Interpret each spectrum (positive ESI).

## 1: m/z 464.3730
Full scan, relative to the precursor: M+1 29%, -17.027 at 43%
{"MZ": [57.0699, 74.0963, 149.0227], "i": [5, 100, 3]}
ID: Best ion formula, uncertain: C28H50NO4+. Eluted at 1135 s. Collision energy 30.
Fragment ions: m/z 74.0963 C4H12N+; m/z 57.0699 C4H9+

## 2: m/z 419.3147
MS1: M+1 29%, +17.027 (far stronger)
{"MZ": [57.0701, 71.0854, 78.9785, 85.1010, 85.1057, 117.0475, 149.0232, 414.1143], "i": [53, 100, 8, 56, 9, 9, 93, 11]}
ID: Ion formula C26H43O4+; adduct and structure open. Eluted at 1138 s. Collision energy 30.
Fragment ions: m/z 149.0232 C8H5O3+; m/z 85.1010 C6H13+; m/z 71.0854 C5H11+; m/z 57.0701 C4H9+

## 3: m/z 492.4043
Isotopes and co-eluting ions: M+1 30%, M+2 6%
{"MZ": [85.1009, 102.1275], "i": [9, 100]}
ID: Best ion formula, uncertain: C30H54NO4+. Eluted at 1135 s. Collision energy 30.
Fragment ions: m/z 85.1009 C6H13+

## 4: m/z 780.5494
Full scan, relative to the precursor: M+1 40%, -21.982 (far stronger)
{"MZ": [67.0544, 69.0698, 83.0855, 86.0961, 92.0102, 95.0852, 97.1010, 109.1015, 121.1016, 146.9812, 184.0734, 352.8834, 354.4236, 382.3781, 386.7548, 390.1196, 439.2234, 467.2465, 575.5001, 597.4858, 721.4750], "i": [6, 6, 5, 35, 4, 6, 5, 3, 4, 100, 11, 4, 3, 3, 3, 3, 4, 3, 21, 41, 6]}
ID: C42H80NNaO8P+; most likely C42H80NO8P as [M+Na]+. No structure assigned. Class: Glycerophospholipids. Eluted at 1152 s. Collision energy 30.
Fragment ions: m/z 721.4750 C39H71NaO8P+ (C3H9N lost); m/z 146.9812 C2H5NaO4P+; m/z 121.1016 C9H13+; m/z 97.1010 C7H13+; m/z 95.0852 C7H11+; m/z 86.0961 C5H12N+; m/z 83.0855 C6H11+; m/z 69.0698 C5H9+; m/z 67.0544 C5H7+

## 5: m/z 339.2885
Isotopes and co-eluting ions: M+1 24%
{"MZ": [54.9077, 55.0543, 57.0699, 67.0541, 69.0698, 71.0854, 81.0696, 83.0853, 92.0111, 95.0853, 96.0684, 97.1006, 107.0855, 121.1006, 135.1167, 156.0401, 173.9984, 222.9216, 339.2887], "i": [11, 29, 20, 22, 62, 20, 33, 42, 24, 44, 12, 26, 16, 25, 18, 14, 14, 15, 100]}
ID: Ion formula C21H39O3+; adduct and structure open. Class: Glycerolipids. Eluted at 1144 s. Collision energy 30.
Fragment ions: m/z 339.2887 C21H39O3+ (precursor); m/z 135.1167 C10H15+; m/z 121.1006 C9H13+; m/z 107.0855 C8H11+; m/z 97.1006 C7H13+; m/z 95.0853 C7H11+; m/z 83.0853 C6H11+; m/z 81.0696 C6H9+; m/z 71.0854 C5H11+; m/z 69.0698 C5H9+; m/z 67.0541 C5H7+; m/z 57.0699 C4H9+; m/z 55.0543 C4H7+

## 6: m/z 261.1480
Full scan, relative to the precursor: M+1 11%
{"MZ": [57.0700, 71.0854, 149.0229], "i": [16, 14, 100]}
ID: Ion formula C16H21O3+; adduct and structure open. Eluted at 1145 s. Collision energy 30.
Fragment ions: m/z 149.0229 C8H5O3+; m/z 71.0854 C5H11+; m/z 57.0700 C4H9+

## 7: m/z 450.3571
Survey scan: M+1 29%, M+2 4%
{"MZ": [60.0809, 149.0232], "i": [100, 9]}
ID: Ion formula C27H48NO4+; adduct and structure open. Eluted at 1133 s. Collision energy 30.
Fragment ions: m/z 149.0232 C8H5O3+; m/z 60.0809 C3H10N+

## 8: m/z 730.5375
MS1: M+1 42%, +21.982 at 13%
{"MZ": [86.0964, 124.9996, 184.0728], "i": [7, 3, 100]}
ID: Fragments are those of a phosphatidylcholine. Mass fits PC 32:2, C40H76NO8P, as [M+H]+. Only the total of carbons and double bonds is known. Eluted at 1134 s. Collision energy 30.
Fragment ions: m/z 184.0728 C5H15NO4P+; m/z 86.0964 C5H12N+

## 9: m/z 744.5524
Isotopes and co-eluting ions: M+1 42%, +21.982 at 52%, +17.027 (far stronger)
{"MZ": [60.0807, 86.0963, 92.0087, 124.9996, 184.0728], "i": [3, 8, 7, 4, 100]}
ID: Ion formula C41H79NO8P+; adduct and structure open. Eluted at 1138 s. Collision energy 30.
Fragment ions: m/z 184.0728 C5H15NO4P+; m/z 86.0963 C5H12N+

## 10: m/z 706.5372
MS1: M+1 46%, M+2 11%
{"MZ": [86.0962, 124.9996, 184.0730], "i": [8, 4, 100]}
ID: Lipid: PC 30:0 (C38H76NO8P, [M+H]+). Only the total of carbons and double bonds is known. Eluted at 1141 s. Collision energy 30.
Fragment ions: m/z 184.0730 C5H15NO4P+; m/z 86.0962 C5H12N+

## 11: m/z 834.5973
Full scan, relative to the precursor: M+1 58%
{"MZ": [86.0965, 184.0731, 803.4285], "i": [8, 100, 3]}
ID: Level 3: PC 40:6 | C48H84NO8P | [M+H]+. Only the total of carbons and double bonds is known. Eluted at 1154 s. Collision energy 30.
Fragment ions: m/z 184.0731 C5H15NO4P+; m/z 86.0965 C5H12N+

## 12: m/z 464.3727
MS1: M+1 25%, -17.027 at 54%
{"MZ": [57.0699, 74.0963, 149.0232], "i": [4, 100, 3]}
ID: Best ion formula, uncertain: C28H50NO4+. Eluted at 1142 s. Collision energy 30.
Fragment ions: m/z 74.0963 C4H12N+

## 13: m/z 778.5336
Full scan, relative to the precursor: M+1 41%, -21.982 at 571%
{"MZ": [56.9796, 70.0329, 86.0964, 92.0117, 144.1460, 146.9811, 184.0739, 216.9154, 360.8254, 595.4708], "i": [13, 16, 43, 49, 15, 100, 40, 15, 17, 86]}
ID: [M+Na]+ of PC 34:3, C42H78NO8P. Another ion of the same compound would help confirm this. Eluted at 1134 s. Collision energy 30.
Fragment ions: m/z 595.4708 C39H63O4+; m/z 146.9811 C2H5NaO4P+; m/z 86.0964 C5H12N+

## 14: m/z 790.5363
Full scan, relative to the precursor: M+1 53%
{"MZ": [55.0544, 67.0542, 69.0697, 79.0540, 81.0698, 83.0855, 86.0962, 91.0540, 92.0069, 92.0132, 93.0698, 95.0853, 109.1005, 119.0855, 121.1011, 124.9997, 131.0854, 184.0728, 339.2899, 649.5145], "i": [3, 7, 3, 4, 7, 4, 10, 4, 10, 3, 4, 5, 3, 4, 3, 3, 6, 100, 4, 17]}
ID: Ion formula C45H77NO8P+; adduct and structure open. Eluted at 1153 s. Collision energy 30.
Fragment ions: m/z 184.0728 C5H15NO4P+; m/z 131.0854 C10H11+; m/z 95.0853 C7H11+; m/z 93.0698 C7H9+; m/z 86.0962 C5H12N+; m/z 83.0855 C6H11+; m/z 81.0698 C6H9+; m/z 67.0542 C5H7+

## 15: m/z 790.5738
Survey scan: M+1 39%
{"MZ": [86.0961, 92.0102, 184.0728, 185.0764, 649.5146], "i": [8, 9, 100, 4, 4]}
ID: ether phosphatidylcholine; PC O-38:7; C46H80NO7P; [M+H]+. Only the total of carbons and double bonds is known. Eluted at 1152 s. Collision energy 30.
Fragment ions: m/z 649.5146 C36H74O7P+; m/z 184.0728 C5H15NO4P+; m/z 86.0961 C5H12N+

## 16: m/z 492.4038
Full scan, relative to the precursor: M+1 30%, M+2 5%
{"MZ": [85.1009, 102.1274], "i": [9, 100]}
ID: Best ion formula, uncertain: C30H54NO4+. Eluted at 1142 s. Collision energy 30.
Fragment ions: m/z 85.1009 C6H13+

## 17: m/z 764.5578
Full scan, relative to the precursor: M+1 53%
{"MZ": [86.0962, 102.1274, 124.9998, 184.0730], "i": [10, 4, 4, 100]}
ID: Level 3: PC O-36:6 | C44H78NO7P | [M+H]+. Only the total of carbons and double bonds is known. Eluted at 1142 s. Collision energy 30.
Fragment ions: m/z 184.0730 C5H15NO4P+; m/z 86.0962 C5H12N+

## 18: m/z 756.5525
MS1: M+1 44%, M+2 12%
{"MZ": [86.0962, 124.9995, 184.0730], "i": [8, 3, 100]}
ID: Level 3: PC 34:3 | C42H78NO8P | [M+H]+. Sum composition; the individual chains are not resolved. Eluted at 1145 s. Collision energy 30.
Fragment ions: m/z 184.0730 C5H15NO4P+; m/z 86.0962 C5H12N+

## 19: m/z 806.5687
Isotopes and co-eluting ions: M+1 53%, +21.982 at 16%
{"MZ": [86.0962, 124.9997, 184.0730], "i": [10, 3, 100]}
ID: PC 38:6, C46H80NO8P, [M+H]+; phosphatidylcholine by its class-specific fragments. Sum composition; the individual chains are not resolved. Eluted at 1136 s. Collision energy 30.
Fragment ions: m/z 184.0730 C5H15NO4P+; m/z 86.0962 C5H12N+

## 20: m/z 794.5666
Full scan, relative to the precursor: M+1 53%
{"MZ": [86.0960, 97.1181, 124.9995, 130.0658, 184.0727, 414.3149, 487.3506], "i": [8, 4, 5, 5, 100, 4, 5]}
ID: Ion formula C45H81NO8P+; adduct and structure open. Eluted at 1150 s. Collision energy 30.
Fragment ions: m/z 414.3149 C30H40N+; m/z 184.0727 C5H15NO4P+; m/z 124.9995 C2H6O4P+; m/z 86.0960 C5H12N+

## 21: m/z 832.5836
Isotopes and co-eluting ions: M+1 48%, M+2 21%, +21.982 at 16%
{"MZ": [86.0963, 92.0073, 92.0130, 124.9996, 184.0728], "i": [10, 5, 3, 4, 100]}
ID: phosphatidylcholine; PC 40:7; C48H82NO8P; [M+H]+. Sum composition; the individual chains are not resolved. Eluted at 1137 s. Collision energy 30.
Fragment ions: m/z 184.0728 C5H15NO4P+; m/z 124.9996 C2H6O4P+; m/z 86.0963 C5H12N+

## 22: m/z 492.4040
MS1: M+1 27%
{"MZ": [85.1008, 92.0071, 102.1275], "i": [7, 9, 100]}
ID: Best ion formula, uncertain: C30H54NO4+. Eluted at 1149 s. Collision energy 30.
Fragment ions: m/z 85.1008 C6H13+

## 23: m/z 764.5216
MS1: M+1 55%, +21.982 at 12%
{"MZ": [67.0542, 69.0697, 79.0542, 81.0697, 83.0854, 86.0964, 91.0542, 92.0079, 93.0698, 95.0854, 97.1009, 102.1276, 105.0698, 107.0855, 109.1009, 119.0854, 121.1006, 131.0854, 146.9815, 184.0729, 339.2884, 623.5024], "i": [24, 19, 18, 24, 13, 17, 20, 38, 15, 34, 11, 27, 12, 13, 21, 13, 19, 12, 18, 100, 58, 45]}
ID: Ion formula C43H75NO8P+; adduct and structure open. Class: Glycerophospholipids. Eluted at 1139 s. Collision energy 30.
Fragment ions: m/z 623.5024 C41H67O4+; m/z 339.2884 C21H39O3+; m/z 184.0729 C5H15NO4P+; m/z 131.0854 C10H11+; m/z 121.1006 C9H13+; m/z 119.0854 C9H11+; m/z 109.1009 C8H13+; m/z 107.0855 C8H11+; m/z 105.0698 C8H9+; m/z 102.1276 C6H16N+; m/z 97.1009 C7H13+; m/z 95.0854 C7H11+; m/z 93.0698 C7H9+; m/z 91.0542 C7H7+; m/z 86.0964 C5H12N+; m/z 83.0854 C6H11+; m/z 81.0697 C6H9+; m/z 79.0542 C6H7+; m/z 69.0697 C5H9+; m/z 67.0542 C5H7+

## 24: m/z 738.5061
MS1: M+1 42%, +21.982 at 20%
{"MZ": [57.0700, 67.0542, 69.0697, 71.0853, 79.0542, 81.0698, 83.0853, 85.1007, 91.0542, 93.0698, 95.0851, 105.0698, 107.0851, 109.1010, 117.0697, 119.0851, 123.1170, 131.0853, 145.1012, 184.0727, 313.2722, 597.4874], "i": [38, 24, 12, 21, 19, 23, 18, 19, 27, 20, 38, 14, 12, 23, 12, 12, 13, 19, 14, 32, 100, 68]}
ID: Ion formula C41H73NO8P+; adduct and structure open. Eluted at 1134 s. Collision energy 30.
Fragment ions: m/z 597.4874 C39H65O4+; m/z 313.2722 C19H37O3+; m/z 184.0727 C5H15NO4P+; m/z 145.1012 C11H13+; m/z 131.0853 C10H11+; m/z 123.1170 C9H15+; m/z 119.0851 C9H11+; m/z 117.0697 C9H9+; m/z 109.1010 C8H13+; m/z 107.0851 C8H11+; m/z 105.0698 C8H9+; m/z 95.0851 C7H11+; m/z 93.0698 C7H9+; m/z 91.0542 C7H7+; m/z 85.1007 C6H13+; m/z 83.0853 C6H11+; m/z 81.0698 C6H9+; m/z 79.0542 C6H7+; m/z 71.0853 C5H11+; m/z 69.0697 C5H9+; m/z 67.0542 C5H7+; m/z 57.0700 C4H9+

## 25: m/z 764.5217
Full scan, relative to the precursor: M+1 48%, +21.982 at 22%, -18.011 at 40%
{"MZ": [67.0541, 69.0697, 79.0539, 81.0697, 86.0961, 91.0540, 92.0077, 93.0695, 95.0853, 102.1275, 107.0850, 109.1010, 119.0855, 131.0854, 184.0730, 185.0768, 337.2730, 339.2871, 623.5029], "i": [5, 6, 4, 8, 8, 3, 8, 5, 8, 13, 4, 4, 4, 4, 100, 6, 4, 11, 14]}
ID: Ion formula C43H75NO8P+; adduct and structure open. Eluted at 1132 s. Collision energy 30.
Fragment ions: m/z 623.5029 C41H67O4+; m/z 337.2730 C21H37O3+; m/z 184.0730 C5H15NO4P+; m/z 109.1010 C8H13+; m/z 102.1275 C6H16N+; m/z 95.0853 C7H11+; m/z 93.0695 C7H9+; m/z 86.0961 C5H12N+; m/z 81.0697 C6H9+; m/z 79.0539 C6H7+; m/z 69.0697 C5H9+; m/z 67.0541 C5H7+

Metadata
Organism: Mus musculus
Acquired on: Thermo Q Exactive Orbitrap
Preparation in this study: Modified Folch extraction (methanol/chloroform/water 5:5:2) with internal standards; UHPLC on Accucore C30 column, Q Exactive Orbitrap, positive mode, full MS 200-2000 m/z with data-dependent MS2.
Dose: 100 uM
Cobalamin: 500 nM
Time: 96 h
Genotype: Bckdha knockout
Material: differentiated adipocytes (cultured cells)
Strain: 3T3-L1
Treatment: iso-FA 16:0[D7] tracer
Data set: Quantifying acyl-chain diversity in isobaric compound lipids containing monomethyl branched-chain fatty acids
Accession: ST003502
